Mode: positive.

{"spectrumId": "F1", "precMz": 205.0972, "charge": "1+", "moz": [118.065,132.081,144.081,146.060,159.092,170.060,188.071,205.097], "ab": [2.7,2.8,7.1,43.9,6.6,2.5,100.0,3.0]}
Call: [M+H]+, C11H12N2O2, [nH]1cc(CC(N)C(=O)O)c2ccccc12, Tryptophan [level 2] The isomer O=C(O)CNCc1c[nH]c2ccccc12 fits about as well. (Organoheterocyclic compounds > Indoles and derivatives). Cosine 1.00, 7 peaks. RT = 4.6 min Collision energy 30.
Annotated peaks: 118.065 C8H8N+ | 132.081 C9H10N+ | 144.081 C10H10N+ | 146.060 C9H8NO+ | 159.092 C10H11N2+ | 170.060 C11H8NO+ | 188.071 C11H10NO2+ | 205.097 C11H13N2O2+ (precursor)

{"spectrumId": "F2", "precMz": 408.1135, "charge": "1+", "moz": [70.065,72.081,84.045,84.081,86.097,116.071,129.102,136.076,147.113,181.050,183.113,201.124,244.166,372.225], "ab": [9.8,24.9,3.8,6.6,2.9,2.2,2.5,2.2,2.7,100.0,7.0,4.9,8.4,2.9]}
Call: Ion formula C15H22NO12+; adduct and structure open. RT = 4.6 min Collision energy 30.
Annotated peaks: 181.050 C9H9O4+

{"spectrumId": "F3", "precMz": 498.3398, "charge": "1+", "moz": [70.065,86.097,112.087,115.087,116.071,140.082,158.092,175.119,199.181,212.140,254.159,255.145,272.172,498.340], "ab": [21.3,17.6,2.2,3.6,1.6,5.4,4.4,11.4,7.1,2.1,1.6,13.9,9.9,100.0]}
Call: C23H44N7O5+; most likely C23H43N7O5 as [M+H]+. No structure assigned. Class: Polypeptides. RT = 4.6 min Collision energy 30.
Annotated peaks: 70.065 C4H8N+ | 86.097 C5H12N+ | 112.087 C5H10N3+ | 115.087 C5H11N2O+ | 116.071 C5H10NO2+ | 140.082 C6H10N3O+ | 158.092 C6H12N3O2+ | 175.119 C6H15N4O2+ | 199.181 C11H23N2O+ | 212.140 C10H18N3O2+ | 255.145 C11H19N4O3+ | 272.172 C11H22N5O3+ | 498.340 C23H44N7O5+ (precursor)
Candidates for C23H43N7O5 [M+H]+, with the chance of each: CCC(C)C(N)C(=O)NC(C(=O)N1CCCC1C(=O)NC(CCCNC(=N)N)C(=O)O)C(C)CC (in silico) (0.06) | CCC(C)C(NC(=O)C(N)CC(C)C)C(=O)N1CCCC1C(=O)NC(CCCNC(=N)N)C(=O)O (in silico) (0.04) | CCC(C)C(N)C(=O)NC(CC(C)C)C(=O)N1CCCC1C(=O)NC(CCCNC(=N)N)C(=O)O (in silico) (0.04) | other (0.86)

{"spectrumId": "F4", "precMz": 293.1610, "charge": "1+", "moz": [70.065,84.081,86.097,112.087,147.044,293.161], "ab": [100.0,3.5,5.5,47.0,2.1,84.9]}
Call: Tentative composition C14H21N4O3+. RT = 4.5 min Collision energy 30.
Annotated peaks: 70.065 C4H8N+ | 86.097 C5H12N+ | 112.087 C5H10N3+ | 293.161 C14H21N4O3+ (precursor)

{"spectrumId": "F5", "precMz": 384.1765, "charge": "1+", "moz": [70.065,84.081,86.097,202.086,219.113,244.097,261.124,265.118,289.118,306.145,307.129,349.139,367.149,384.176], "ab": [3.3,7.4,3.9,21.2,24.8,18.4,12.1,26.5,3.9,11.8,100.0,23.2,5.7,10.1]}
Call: Ion formula C17H26N3O7+; adduct and structure open. Class: Carboxylic acids and derivatives. RT = 4.6 min Collision energy 30.
Annotated peaks: 84.081 C5H10N+ | 202.086 C12H12NO2+ | 219.113 C12H15N2O2+ | 244.097 C14H14NO3+ | 261.124 C14H17N2O3+ | 265.118 C13H17N2O4+ | 306.145 C15H20N3O4+ | 307.129 C15H19N2O5+ | 349.139 C17H21N2O6+ | 367.149 C17H23N2O7+ | 384.176 C17H26N3O7+ (precursor)

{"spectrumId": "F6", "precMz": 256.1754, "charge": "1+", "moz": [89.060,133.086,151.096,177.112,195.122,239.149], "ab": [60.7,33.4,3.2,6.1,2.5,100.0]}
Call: pentaethylene glycol, OCCOCCOCCOCCOCCO; C10H22O6, [M+NH4]+. No standard was run. Class: Organooxygen compounds. RT = 4.6 min Collision energy 30.
Annotated peaks: 89.060 C4H9O2+ from *CCOCCO | 133.086 C6H13O3+ from *CCOCCOCCO | 177.112 C8H17O4+ from *CCOCCOCCOCCO | 239.149 C10H23O6+
Candidates for C10H22O6 [M+NH4]+, with the chance of each: pentaethylene glycol, OCCOCCOCCOCCOCCO (0.91) | other (0.09)

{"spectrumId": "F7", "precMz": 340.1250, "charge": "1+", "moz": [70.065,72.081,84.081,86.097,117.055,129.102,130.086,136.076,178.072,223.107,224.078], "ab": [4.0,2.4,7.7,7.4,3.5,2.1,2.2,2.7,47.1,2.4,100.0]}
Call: C13H18N5O6+; most likely C13H17N5O6 as [M+H]+. No structure assigned. Class: Purine nucleosides. RT = 4.5 min Collision energy 30.
Annotated peaks: 84.081 C5H10N+ | 86.097 C5H12N+ | 178.072 C7H8N5O+ | 224.078 C8H10N5O3+
Candidates for C13H17N5O6 [M+H]+, with the chance of each: CC(Nc1nc2c(ncn2C2CC(O)C(CO)O2)c(=O)[nH]1)C(=O)O (0.18) | other (0.82)

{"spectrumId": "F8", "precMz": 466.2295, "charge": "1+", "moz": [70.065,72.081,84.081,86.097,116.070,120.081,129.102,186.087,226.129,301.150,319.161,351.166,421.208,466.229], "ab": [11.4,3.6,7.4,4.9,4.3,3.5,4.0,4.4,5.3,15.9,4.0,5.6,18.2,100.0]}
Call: Ion formula C21H32N5O7+; adduct and structure open. This ion alone may not settle the call. RT = 4.5 min Collision energy 30.
Annotated peaks: 70.065 C4H8N+ | 72.081 C4H10N+ | 84.081 C5H10N+ | 86.097 C5H12N+ | 116.070 C5H10NO2+ | 120.081 C8H10N+ | 129.102 C6H13N2O+ | 186.087 C7H12N3O3+ | 301.150 C12H21N4O5+ | 319.161 C12H23N4O6+ | 351.166 C16H23N4O5+ | 421.208 C20H29N4O6+ | 466.229 C21H32N5O7+ (precursor)

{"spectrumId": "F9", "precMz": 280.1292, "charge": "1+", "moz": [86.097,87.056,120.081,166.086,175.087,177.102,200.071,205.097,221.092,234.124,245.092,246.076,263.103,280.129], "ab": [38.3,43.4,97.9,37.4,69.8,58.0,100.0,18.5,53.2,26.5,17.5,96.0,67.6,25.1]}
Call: [M+H]+, C13H17N3O4, NC(=O)CC(N)C(=O)NC(Cc1ccccc1)C(=O)O, asparaginyl-phenylalanine [level 2]. Belongs to Organic acids and derivatives / Carboxylic acids and derivatives. RT = 4.5 min Collision energy 30.
Annotated peaks: 86.097 C5H12N+ | 87.056 C3H7N2O+ | 120.081 C8H10N+ phenylalanine immonium | 166.086 C9H12NO2+ from *NC(Cc1ccccc1)C(=O)O | 175.087 C10H11N2O+ | 177.102 C10H13N2O+ | 200.071 C12H10NO2+ | 221.092 C11H13N2O3+ from *C(N)C(=O)NC(Cc1ccccc1)C(=O)O | 234.124 C12H16N3O2+ | 245.092 C13H13N2O3+ | 263.103 C13H15N2O4+ | 280.129 C13H18N3O4+ (precursor)

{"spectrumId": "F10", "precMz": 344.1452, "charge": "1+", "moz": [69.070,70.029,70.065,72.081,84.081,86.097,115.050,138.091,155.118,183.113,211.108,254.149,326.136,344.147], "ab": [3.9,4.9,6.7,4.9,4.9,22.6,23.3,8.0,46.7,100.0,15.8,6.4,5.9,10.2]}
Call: Ion formula C14H22N3O7+; adduct and structure open. This ion alone may not settle the call. RT = 4.5 min Collision energy 30.
Annotated peaks: 70.029 C3H4NO+ | 70.065 C4H8N+ | 72.081 C4H10N+ | 84.081 C5H10N+ | 86.097 C5H12N+ | 115.050 C4H7N2O2+ | 138.091 C8H12NO+ | 155.118 C8H15N2O+ | 183.113 C9H15N2O2+ | 211.108 C10H15N2O3+ | 254.149 C12H20N3O3+ | 344.147 C14H22N3O7+ (precursor)

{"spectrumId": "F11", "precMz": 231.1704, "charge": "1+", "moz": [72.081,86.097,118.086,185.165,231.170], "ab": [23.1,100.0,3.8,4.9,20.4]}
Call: Ion formula C11H23N2O3+; adduct and structure open. Class: Carboxylic acids and derivatives. RT = 4.6 min Collision energy 30.
Annotated peaks: 72.081 C4H10N+ | 86.097 C5H12N+ | 185.165 C10H21N2O+ | 231.170 C11H23N2O3+ (precursor)

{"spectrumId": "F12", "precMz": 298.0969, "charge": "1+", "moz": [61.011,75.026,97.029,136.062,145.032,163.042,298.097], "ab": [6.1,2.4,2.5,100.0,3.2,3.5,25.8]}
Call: Neutral formula C11H15N5O3S ([M+H]+); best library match 5'-methylthioadenosine, SMILES n1cn(C2OC(CSC)C(O)C2O)c2ncnc(N)c12. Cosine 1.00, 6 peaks. RT = 4.5 min Collision energy 30.
Annotated peaks: 61.011 C2H5S+ | 75.026 C3H7S+ | 97.029 C5H5O2+ | 136.062 C5H6N5+ protonated adenine | 145.032 C6H9O2S+ | 163.042 C6H11O3S+ from *C1OC(CSC)C(O)C1O | 298.097 C11H16N5O3S+ (precursor)

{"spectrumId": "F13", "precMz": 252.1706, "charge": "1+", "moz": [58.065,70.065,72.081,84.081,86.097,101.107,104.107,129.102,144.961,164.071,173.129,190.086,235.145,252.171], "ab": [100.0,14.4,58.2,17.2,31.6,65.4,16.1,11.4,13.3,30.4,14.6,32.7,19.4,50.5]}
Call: C13H22N3O2+; most likely C13H21N3O2 as [M+H]+. No structure assigned. RT = 4.5 min Collision energy 30.
Annotated peaks: 58.065 C3H8N+ | 70.065 C4H8N+ | 72.081 C4H10N+ | 84.081 C5H10N+ | 86.097 C5H12N+ | 101.107 C5H13N2+ | 104.107 C5H14NO+ | 129.102 C6H13N2O+ | 164.071 C9H10NO2+ | 173.129 C8H17N2O2+ | 235.145 C13H19N2O2+ | 252.171 C13H22N3O2+ (precursor)

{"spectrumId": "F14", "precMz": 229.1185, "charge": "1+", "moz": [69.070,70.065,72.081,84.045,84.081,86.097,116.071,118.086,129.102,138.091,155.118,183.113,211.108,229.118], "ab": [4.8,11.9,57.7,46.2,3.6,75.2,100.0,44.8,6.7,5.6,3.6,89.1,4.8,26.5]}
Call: Ion formula C10H17N2O4+; adduct and structure open. May be an in-source fragment. RT = 4.6 min Collision energy 30.
Annotated peaks: 69.070 C5H9+ | 70.065 C4H8N+ | 72.081 C4H10N+ | 84.045 C4H6NO+ | 86.097 C5H12N+ | 116.071 C5H10NO2+ | 118.086 C5H12NO2+ | 129.102 C6H13N2O+ | 138.091 C8H12NO+ | 183.113 C9H15N2O2+ | 211.108 C10H15N2O3+ | 229.118 C10H17N2O4+ (precursor)

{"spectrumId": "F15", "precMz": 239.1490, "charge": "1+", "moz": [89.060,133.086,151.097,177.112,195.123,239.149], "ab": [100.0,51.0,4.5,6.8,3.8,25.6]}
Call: Ion formula C10H23O6+; adduct and structure open. Class: Organooxygen compounds. RT = 4.6 min Collision energy 30.
Annotated peaks: 89.060 C4H9O2+ | 133.086 C6H13O3+ | 151.097 C6H15O4+ | 177.112 C8H17O4+ | 239.149 C10H23O6+ (precursor)

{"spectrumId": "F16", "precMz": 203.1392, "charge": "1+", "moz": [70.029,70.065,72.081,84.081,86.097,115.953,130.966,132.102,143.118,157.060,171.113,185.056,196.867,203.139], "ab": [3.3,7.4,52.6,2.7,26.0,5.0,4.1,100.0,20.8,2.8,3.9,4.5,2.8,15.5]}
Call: Ion formula C9H19N2O3+; adduct and structure open. Class: Carboxylic acids and derivatives. RT = 4.5 min Collision energy 30.
Annotated peaks: 70.065 C4H8N+ | 72.081 C4H10N+ | 86.097 C5H12N+ | 132.102 C6H14NO2+ | 143.118 C7H15N2O+ | 203.139 C9H19N2O3+ (precursor)

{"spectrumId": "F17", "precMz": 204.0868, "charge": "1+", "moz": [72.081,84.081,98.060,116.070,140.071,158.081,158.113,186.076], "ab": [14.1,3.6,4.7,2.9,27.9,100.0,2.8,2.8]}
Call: C8H14NO5+; most likely C8H13NO5 as [M+H]+. No structure assigned. Class: Carboxylic acids and derivatives. RT = 4.6 min Collision energy 30.
Annotated peaks: 72.081 C4H10N+ | 98.060 C5H8NO+ | 140.071 C7H10NO2+ | 158.081 C7H12NO3+
Candidates for C8H13NO5 [M+H]+, with the chance of each: 2-[(2-carboxyacetyl)amino]-3-methylbutanoic acid, CC(C)C(NC(=O)CC(=O)O)C(=O)O (0.50) | other (0.50)

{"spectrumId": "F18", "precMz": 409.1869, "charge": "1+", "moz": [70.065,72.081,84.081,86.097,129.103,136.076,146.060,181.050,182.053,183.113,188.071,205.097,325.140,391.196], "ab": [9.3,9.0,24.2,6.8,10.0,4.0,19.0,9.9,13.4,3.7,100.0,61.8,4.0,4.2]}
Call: Ion formula C22H25N4O4+; adduct and structure open. Class: Indoles and derivatives. RT = 4.6 min Collision energy 30.
Annotated peaks: 70.065 C4H8N+ | 72.081 C4H10N+ | 84.081 C5H10N+ | 86.097 C5H12N+ | 129.103 C6H13N2O+ | 136.076 C8H10NO+ | 146.060 C9H8NO+ | 181.050 C9H9O4+ | 188.071 C11H10NO2+ | 205.097 C11H13N2O2+

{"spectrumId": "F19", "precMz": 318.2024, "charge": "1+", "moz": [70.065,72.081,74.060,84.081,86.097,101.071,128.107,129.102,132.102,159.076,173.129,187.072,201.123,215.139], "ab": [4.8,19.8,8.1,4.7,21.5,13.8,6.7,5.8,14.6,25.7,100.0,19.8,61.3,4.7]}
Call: C14H28N3O5+; most likely C14H27N3O5 as [M+H]+. No structure assigned. Class: Polypeptides. RT = 4.6 min Collision energy 30.
Annotated peaks: 70.065 C4H8N+ | 72.081 C4H10N+ | 74.060 C3H8NO+ | 84.081 C5H10N+ | 86.097 C5H12N+ | 101.071 C4H9N2O+ | 128.107 C7H14NO+ | 129.102 C6H13N2O+ | 132.102 C6H14NO2+ | 159.076 C6H11N2O3+ | 173.129 C8H17N2O2+ | 187.072 C7H11N2O4+ | 201.123 C9H17N2O3+ | 215.139 C10H19N2O3+
Candidates for C14H27N3O5 [M+H]+, with the chance of each: Thr-Val-Val, CC(C)C(NC(=O)C(NC(=O)C(N)C(C)O)C(C)C)C(=O)O (0.15) | Ser-Leu-Val, CC(C)CC(NC(=O)C(N)CO)C(=O)NC(C(=O)O)C(C)C (0.03) | other (0.82)

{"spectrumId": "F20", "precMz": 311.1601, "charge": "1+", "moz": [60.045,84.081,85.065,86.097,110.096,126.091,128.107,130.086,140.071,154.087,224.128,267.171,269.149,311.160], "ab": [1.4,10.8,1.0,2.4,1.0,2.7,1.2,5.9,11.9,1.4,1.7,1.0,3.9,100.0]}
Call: C15H23N2O5+; most likely C15H22N2O5 as [M+H]+. No structure assigned. Class: Carboxylic acids and derivatives. RT = 4.5 min Collision energy 30.
Annotated peaks: 60.045 C2H6NO+ | 84.081 C5H10N+ | 85.065 C5H9O+ | 86.097 C5H12N+ | 110.096 C7H12N+ | 126.091 C7H12NO+ | 128.107 C7H14NO+ | 130.086 C6H12NO2+ | 140.071 C7H10NO2+ | 154.087 C8H12NO2+ | 224.128 C12H18NO3+ | 267.171 C14H23N2O3+ | 269.149 C13H21N2O4+ | 311.160 C15H23N2O5+ (precursor)
Candidates for C15H22N2O5 [M+H]+, with the chance of each: COc1cn(CCCCC(NC(C)=O)C(=O)O)c(C)cc1=O (in silico) (0.07) | CCc1c(O)c(=O)ccn1CCCCC(NC(C)=O)C(=O)O (in silico) (0.03) | other (0.90)

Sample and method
Mass spectrometer: Thermo Q Exactive Orbitrap
This injection: run type: pooled QC; material: Feces; chromatography: Reversed phase; Thermo Hypersil GOLD aQ (100 x 2.1mm,1.9um)
Dataset: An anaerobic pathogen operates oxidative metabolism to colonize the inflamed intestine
